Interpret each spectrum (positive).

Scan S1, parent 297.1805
strong (>30%): 166.0865 [C9H12NO2+ (loss of C6H13NO2)] 120.0819 [C8H10N+ (loss of C7H15NO4)]
medium (5-30%): 132.1027 [C6H14NO2+ (loss of C9H11NO2)] 167.0916 86.0989 121.0834
weak (<5%): 149.0605 [C9H9O2+ (loss of C6H16N2O2)]
What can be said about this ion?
Ion formula C15H25N2O4+; adduct and structure open. Likely class: Carboxylic acids and derivatives. (p = 0.99). Retention 29 s.

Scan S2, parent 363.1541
strong (>30%): 182.0808 [C9H12NO3+ (loss of C9H11NO3)] 165.0556 [C9H9O3+ (loss of C9H14N2O3)]
medium (5-30%): 136.0764 [C8H10NO+] 183.0828 361.1720 147.0452 [C9H7O2+] 132.1018 [C6H14NO2+] 123.0494 233.1137 [C9H17N2O5+ (loss of C9H6O)] 229.1143
Which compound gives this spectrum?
Ion formula C18H23N2O6+; adduct and structure open. Likely class: Carboxylic acids and derivatives. (p = 1.00). Retention 35 s.

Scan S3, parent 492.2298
strong (>30%): 492.2299 [precursor] 217.0815 [C6H11N5O4+•]
medium (5-30%): 171.1136 [C8H15N2O2+] 86.0984 189.0883 [C7H13N2O4+] 247.1267 490.2146 256.0915 387.1837 361.1404 [C18H21N2O6+ (loss of CH13N3O4)]
Best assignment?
Likely formula C19H33N5O10 ([M+H]+, ion C19H34N5O10+). Likely class: Polypeptides. (p = 0.96). Retention 97 s.

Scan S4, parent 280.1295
strong (>30%): 136.0766 [C8H10NO+ (loss of C5H8N2O3)] 120.0819 [C8H10N+ (loss of C5H8N2O4)] 166.0849 116.0706 [C5H10NO2+ (loss of C8H8N2O2)] 177.1032 [C10H13N2O+ (loss of C3H5NO3)] 235.1069 263.1014 200.0728 280.1313 [precursor]
medium (5-30%): 246.0764
What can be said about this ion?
Likely formula C13H17N3O4 ([M+H]+, ion C13H18N3O4+). Likely class: Carboxylic acids and derivatives. (p = 0.93). Retention 114 s.
Possible structures for C13H17N3O4 [M+H]+ (probability): asparaginyl-phenylalanine, NC(=O)CC(N)C(=O)NC(Cc1ccccc1)C(=O)O: 0.30 | other: 0.70

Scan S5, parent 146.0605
strong (>30%): 146.0612 [precursor] 118.0658 [C8H8N+ (loss of CO)]
medium (5-30%): 84.0833
weak (<5%): 130.0902 117.0561 129.9335 85.0280 91.0548 [C7H7+ (loss of C2HNO)] 141.0064 86.0959
Identity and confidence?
Ion formula C9H8NO+; adduct and structure open. Likely class: Indoles and derivatives. (p = 1.00). Retention 114 s.

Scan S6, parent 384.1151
strong (>30%): 252.0720 [C8H14NO8+ (loss of C6H4N4)] 384.1150 [precursor]
medium (5-30%): 162.0782 [C7H8N5+] 192.0504 [C6H10NO6+ (loss of C8H8N4O2)] 253.0794 [C6H13N4O7+ (loss of C8H5NO)] 136.0602 [C4H10NO4+] 120.0814 215.1391 188.0589 136.0773
Which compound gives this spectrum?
[M+H]+ of C14H17N5O8. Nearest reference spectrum S-N6-succinyladenosine, O=C(O)CC(Nc1ncnc2c1ncn2C1OC(CO)C(O)C1O)C(=O)O; the fit is partial, so an isomer is as likely. Belongs to Nucleosides, nucleotides, and analogues > Purine nucleosides. Retention 116 s.

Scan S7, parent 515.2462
strong (>30%): 302.1344
medium (5-30%): 515.2458 [precursor] 303.1365 186.1233 155.0819 [C7H11N2O2+]
weak (<5%): 205.0902 169.0986 [C8H13N2O2+] 188.0710 [C11H10NO2+]
What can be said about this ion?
Likely formula C21H34N6O9 ([M+H]+, ion C21H35N6O9+). Likely class: Carboxylic acids and derivatives. (p = 0.95). Retention 117 s.
Possible structures for C21H34N6O9 [M+H]+ (probability): CC(C)C(NC(=O)C(N)CC(N)=O)C(=O)N1CCCC1C(=O)NCC(=O)NC(CCC(=O)O)C(=O)O (in silico): 0.21 | other: 0.79

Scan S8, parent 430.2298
strong (>30%): 315.1670 [C13H23N4O5+ (loss of C5H9NO2)] 198.0871 [C8H12N3O3+] 297.1547 428.2553 216.0977 [C8H14N3O4+] 430.2314 [precursor]
medium (5-30%): 287.1691 188.1044 [C7H14N3O3+] 116.0729 215.1394 [C10H19N2O3+]
What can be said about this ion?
Likely formula C18H31N5O7 ([M+H]+, ion C18H32N5O7+). (p = 0.97). Retention 124 s.

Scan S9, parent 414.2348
strong (>30%): 244.1297 [C10H18N3O4+ (loss of C8H14N2O2)] 414.2337 [precursor]
medium (5-30%): 203.1035 [C8H15N2O4+] 147.0759 86.0974 [C5H12N+] 213.1222 [C8H15N5O2+•] 229.1538 215.1380 155.0812 299.1745
Which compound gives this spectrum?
Likely formula C18H31N5O6 ([M+H]+, ion C18H32N5O6+). Likely class: Polypeptides. (p = 0.93). Retention 129 s.

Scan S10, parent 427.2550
strong (>30%): 427.2544 [precursor] 314.1706 [C14H24N3O5+ (loss of C6H11NO)] 217.1185 [C9H17N2O4+] 211.1445 [C11H19N2O2+]
medium (5-30%): 183.1500 [C10H19N2O+] 315.1728 245.1124 86.0992
weak (<5%): 126.0556 [C6H8NO2+] 215.1394 [C10H19N2O3+]
Which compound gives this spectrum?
Likely formula C20H34N4O6 ([M+H]+, ion C20H35N4O6+). Likely class: Polypeptides. (p = 0.97). Retention 129 s.
Possible structures for C20H34N4O6 [M+H]+ (probability): CCC(C)C(N)C(=O)N1CCCC1C(=O)N1CCCC1C(=O)NC(C(=O)O)C(C)O (in silico): 0.08 | CC(C)CC(N)C(=O)N1CCCC1C(=O)N1CCCC1C(=O)NC(C(=O)O)C(C)O (in silico): 0.06 | other: 0.86

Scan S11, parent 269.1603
strong (>30%): 269.1612 [precursor] 110.0724 [C5H8N3+ (loss of C7H13NO3)]
medium (5-30%): 223.1536 120.0812 [C8H10N+ (loss of C4H11N3O3)] 156.0803 86.0981 84.0461 138.0655 136.0779 111.0754
Best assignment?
Likely formula C12H20N4O3 ([M+H]+, ion C12H21N4O3+). Likely class: Carboxylic acids and derivatives. (p = 0.91). Retention 134 s.
Possible structures for C12H20N4O3 [M+H]+ (probability): Histidinyl-Leucine, CC(C)CC(NC(=O)C(N)Cc1c[nH]cn1)C(=O)O: 0.21 | Histidinyl-Isoleucine, CCC(C)C(NC(=O)C(N)Cc1c[nH]cn1)C(=O)O: 0.05 | other: 0.74

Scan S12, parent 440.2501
strong (>30%): 440.2513 [precursor]
medium (5-30%): 212.1034 [C9H14N3O3+] 327.1661 [C14H23N4O5+ (loss of C6H11NO)] 196.0620 213.1237 [C10H17N2O3+] 230.1134 [C9H16N3O4+] 213.0914 [C14H13O2+] 211.1458 [C11H19N2O2+] 215.1406 [C10H19N2O3+]
weak (<5%): 183.1524
Which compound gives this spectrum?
Likely formula C20H33N5O6 ([M+H]+, ion C20H34N5O6+). (p = 0.94). Retention 136 s.
Possible structures for C20H33N5O6 [M+H]+ (probability): CCC(C)C(N)C(=O)N1CCCC1C(=O)NC(CC(N)=O)C(=O)N1CCCC1C(=O)O (in silico): 0.07 | CC(C)CC(N)C(=O)N1CCCC1C(=O)NC(CC(N)=O)C(=O)N1CCCC1C(=O)O (in silico): 0.05 | other: 0.88

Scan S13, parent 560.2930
strong (>30%): 217.1182 [C9H17N2O4+] 560.2941 [precursor]
medium (5-30%): 231.0966 [C7H13N5O4+•] 203.1037 [C8H15N2O4+] 218.1212 344.1805 558.3155
weak (<5%): 86.0978 330.2037 [C15H28N3O5+] 229.1550 [C11H21N2O3+]
Which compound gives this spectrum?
Likely formula C24H41N5O10 ([M+H]+, ion C24H42N5O10+). Likely class: Polypeptides. (p = 0.97). Retention 143 s.
Possible structures for C24H41N5O10 [M+H]+ (probability): CCC(C)C(NC(=O)C(CCC(=O)O)NC(=O)C(N)C(C)O)C(=O)N1CCCC1C(=O)NC(C(=O)O)C(C)O (in silico): 0.12 | CC(C)CC(NC(=O)C(CCC(=O)O)NC(=O)C(N)C(C)O)C(=O)N1CCCC1C(=O)NC(C(=O)O)C(C)O (in silico): 0.07 | other: 0.81

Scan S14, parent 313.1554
strong (>30%): 120.0819 [C8H10N+ (loss of C10H11NO3)] 86.0992
medium (5-30%): 110.0730 129.1039 311.1624 157.1335 121.0855 235.1205 155.0835 84.0810 [C5H10N+]
Which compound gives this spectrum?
Likely formula C18H20N2O3 ([M+H]+, ion C18H21N2O3+). Likely class: Carboxylic acids and derivatives. (p = 0.97). Retention 190 s.
Possible structures for C18H20N2O3 [M+H]+ (probability): Phe-Phe, NC(Cc1ccccc1)C(=O)NC(Cc1ccccc1)C(=O)O: 0.36 | other: 0.64

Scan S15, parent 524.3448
strong (>30%): 524.3459 [precursor] 312.1936 [C15H26N3O4+] 169.1359 197.1285 [C10H17N2O2+] 409.2822 [C21H37N4O4+ (loss of C5H9NO2)] 86.0982
medium (5-30%): 213.1615 [C11H21N2O2+] 310.2142 [C16H28N3O3+] 215.1379 116.0714 [C5H10NO2+]
Identity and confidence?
Likely formula C26H45N5O6 ([M+H]+, ion C26H46N5O6+). Likely class: Polypeptides. (p = 0.94). Retention 199 s.
Possible structures for C26H45N5O6 [M+H]+ (probability): CC(C)CC(NC(=O)C(N)C(C)C)C(=O)N1CCCC1C(=O)NC(C(=O)N1CCCC1C(=O)O)C(C)C: 0.09 | CCC(C)C(NC(=O)C(N)C(C)C)C(=O)N1CCCC1C(=O)NC(C(=O)N1CCCC1C(=O)O)C(C)C (in silico): 0.03 | other: 0.88

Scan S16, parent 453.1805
strong (>30%): 280.1284 174.0592 [C7H12NO2S+] 288.1012 [C11H18N3O4S+ (loss of C9H11NO2)] 146.0641 [C6H12NOS+]
medium (5-30%): 453.1847 [precursor] 87.0574 263.1021 436.1584 246.0780 [C13H12NO4+] 104.0550
Best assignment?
Likely formula C20H28N4O6S ([M+H]+, ion C20H29N4O6S+). Likely class: Polypeptides. (p = 0.98). Retention 203 s.
Possible structures for C20H28N4O6S [M+H]+ (probability): CSCCC(NC(C)=O)C(=O)NC(CC(N)=O)C(=O)NC(Cc1ccccc1)C(=O)O (in silico): 0.22 | other: 0.78

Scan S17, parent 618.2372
strong (>30%): 520.2718 [C26H43NNaO6S+ (loss of H2O4S)] 502.2569 484.2519
medium (5-30%): 148.0065 [C4H6NO3S+] 395.2552 521.2706 538.2820 [C26H45NNaO7S+ (loss of SO3)] 618.2419 [precursor] 485.2458 536.2297
What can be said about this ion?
Likely formula C26H45NO10S2 ([M+Na]+, ion C26H45NNaO10S2+). Likely class: Steroids and steroid derivatives. (p = 0.95). Retention 229 s.
Possible structures for C26H45NO10S2 [M+Na]+ (probability): 3-Sulfocholyltaurine, CC(CCC(=O)NCCS(=O)(=O)O)C1CCC2C3C(O)CC4CC(OS(=O)(=O)O)CCC4(C)C3CC(O)C12C: 0.07 | CC(CCC(=O)NCCS(=O)(=O)O)C1CCC2C3C(OS(=O)(=O)O)CC4CC(O)CCC4(C)C3CC(O)C12C: 0.04 | CC(CCC(=O)NCCS(=O)(=O)O)C1CCC2C3C(OS(=O)(=O)O)C(O)C4CC(O)CCC4(C)C3CCC12C: 0.04 | other: 0.85

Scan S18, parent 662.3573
strong (>30%): 464.2827 482.2942 [C26H44NO5S+ (loss of C6H12O6)]
medium (5-30%): 500.3056 [C26H46NO6S+ (loss of C6H10O5)] 465.2848 501.3055 483.2932 [C30H43O3S+ (loss of C2H13NO8)] 339.2692 [C24H35O+]
weak (<5%): 173.1307 466.2888 480.2744 [C29H38NO5+ (loss of C3H18O6S)]
Which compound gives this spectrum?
Likely formula C32H55NO11S ([M+H]+, ion C32H56NO11S+). Likely class: Steroids and steroid derivatives. (p = 0.90). Retention 243 s.
Possible structures for C32H55NO11S [M+H]+ (probability): CC(CCC(=O)NCCS(=O)(=O)O)C1CCC2C3C(O)CC4CC(OC5OC(CO)C(O)C(O)C5O)CCC4(C)C3CCC12C (in silico): 0.18 | CC(CCC(=O)NCCS(=O)(=O)O)C1CCC2C3C(OC4OC(CO)C(O)C(O)C4O)CC4CC(O)CCC4(C)C3CCC12C (in silico): 0.03 | CC(CCC(=O)NCCS(=O)(=O)O)C1CCC2C3CCC4CC(OC5OC(CO)C(O)C(O)C5O)CCC4(C)C3CC(O)C12C (in silico): 0.03 | other: 0.76

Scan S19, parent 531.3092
strong (>30%): 514.2831 [C26H44NO7S+ (loss of NH3)] 478.2623 [C26H40NO5S+ (loss of 2 H2O + NH3)] 496.2739 [C26H42NO6S+ (loss of H2O + NH3)] 335.2372 460.2539 [C26H38NO4S+ (loss of H9NO3)] 411.2475 [C25H35N2OS+ (loss of CH12O6)]
medium (5-30%): 148.0046 353.2465 126.0222 [C2H8NO3S+] 462.2664
Annotation?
Likely formula C26H43NO7S ([M+NH4]+, ion C26H47N2O7S+). Likely class: Steroids and steroid derivatives. (p = 0.93). Retention 250 s.
Possible structures for C26H43NO7S [M+NH4]+ (probability): 7-oxo-taurodeoxycholate, CC(CCC(=O)NCCS(=O)(=O)O)C1CCC2C3C(=O)CC4CC(O)CCC4(C)C3CC(O)C12C: 0.19 | other: 0.81

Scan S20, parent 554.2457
strong (>30%): 554.2460 [precursor]
medium (5-30%): 536.2343 [C26H28F2N9O2+ (loss of H2O)] 500.2141 [C26H24F2N9+ (loss of 3 H2O)] 518.2222 [C26H26F2N9O+ (loss of 2 H2O)] 537.2399
weak (<5%): 519.2285 [C26H28FN8O3+ (loss of H2FN)] 501.2177 538.2381 282.0273 499.2055
Best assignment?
Precursor ion composition C26H30F2N9O3+; no structure assigned. Retention 268 s.

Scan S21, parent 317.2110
strong (>30%): 149.0968 [C10H13O+ (loss of C10H16O2)]
medium (5-30%): 315.1940 317.2096 [precursor] 195.1452 229.1248 150.0974 280.1331 299.1971 163.1164 270.1900
Identity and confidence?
Ion formula C20H29O3+; adduct and structure open. (p = 0.97). Retention 288 s.
Possible structures for C20H28O3 [M+H]+ (probability): Cinerin i, CC=CCC1=C(C)C(OC(=O)C2C(C=C(C)C)C2(C)C)CC1=O: 0.32 | 12-Hydroxydehydroabietic Acid, CC(C)c1cc2c(cc1O)C1(C)CCCC(C)(C(=O)O)C1CC2: 0.10 | other: 0.58

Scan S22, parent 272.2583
strong (>30%): 254.2495 [C16H32NO+ (loss of H2O)]
medium (5-30%): 255.1546 255.2493 170.1954 233.0657 152.1453 163.9571 157.0988
weak (<5%): 240.1555 163.1507
Best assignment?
Ion formula C16H34NO2+; adduct and structure open. (p = 0.99). Retention 373 s.

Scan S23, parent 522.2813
strong (>30%): 337.2733 [C21H37O3+ (loss of C3H8NO6P)]
medium (5-30%): 338.2747 519.3286 522.2859 [precursor] 184.0747 [C5H15NO4P+] 507.5032
Annotation?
Ion formula C24H45NO9P+; adduct and structure open. Likely class: Glycerophospholipids. (p = 0.99). Retention 426 s.

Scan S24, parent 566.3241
strong (>30%): 184.0738 566.3224
medium (5-30%): 146.9823 [C2H5NaO4P+] 507.2484 [C25H41NaO7P+ (loss of C3H9N)] 86.0983 383.2554
weak (<5%): 185.0764 125.0010 361.2726 [C21H38NaO3+] 563.3152
Identity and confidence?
Ion formula C28H50NNaO7P+; adduct and structure open. Likely class: Glycerophospholipids. (p = 1.00). Retention 434 s.

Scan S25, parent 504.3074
strong (>30%): 363.2905 [C23H39O3+ (loss of C2H8NO4P)] 504.3117 [precursor]
medium (5-30%): 364.2924 184.0743 [C5H15NO4P+] 337.2771 332.2941 486.2955 496.3437 91.0597 361.2727
Identity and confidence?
Ion formula C25H47NO7P+; adduct and structure open. Likely class: Glycerophospholipids. (p = 0.96). Retention 456 s.

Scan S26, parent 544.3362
strong (>30%): 544.3385 184.0738 485.2628 146.9821 [C2H5NaO4P+] 339.2899
medium (5-30%): 104.1079 [C5H14NO+] 541.3368 486.2599 [C22H42NNaO7P+ (loss of C4H10)]
weak (<5%): 86.0969 [C5H12N+] 340.2988
Which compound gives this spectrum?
Ion formula C26H52NNaO7P+; adduct and structure open. Likely class: Glycerophospholipids. (p = 0.95). Retention 466 s.

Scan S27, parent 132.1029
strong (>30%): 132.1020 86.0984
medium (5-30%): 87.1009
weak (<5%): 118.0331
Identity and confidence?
Unassigned. Retention 582 s.

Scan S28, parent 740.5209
strong (>30%): 599.5024 [C39H67O4+ (loss of C2H8NO4P)] 600.5051 740.5183 [precursor]
medium (5-30%): 164.9195 737.5173 306.2779 263.2337 603.5554 601.5027 569.4849
Which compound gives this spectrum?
phosphatidylethanolamine; PE 36:4; C41H74NO8P; [M+H]+. Retention 759 s.

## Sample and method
Source: Mus musculus
MS platform: maXis
This injection: strain: C57Bl/6; time: 11 months; material: feces; method: reverse phase C18, ESI positive, maXis Impact HD; extract: ethanol-water (9:1); genotype: Cd8a knockout; health: SI, NASH, obese, CD8KO; antibiotics: none; treatment: high-fat diet
Study: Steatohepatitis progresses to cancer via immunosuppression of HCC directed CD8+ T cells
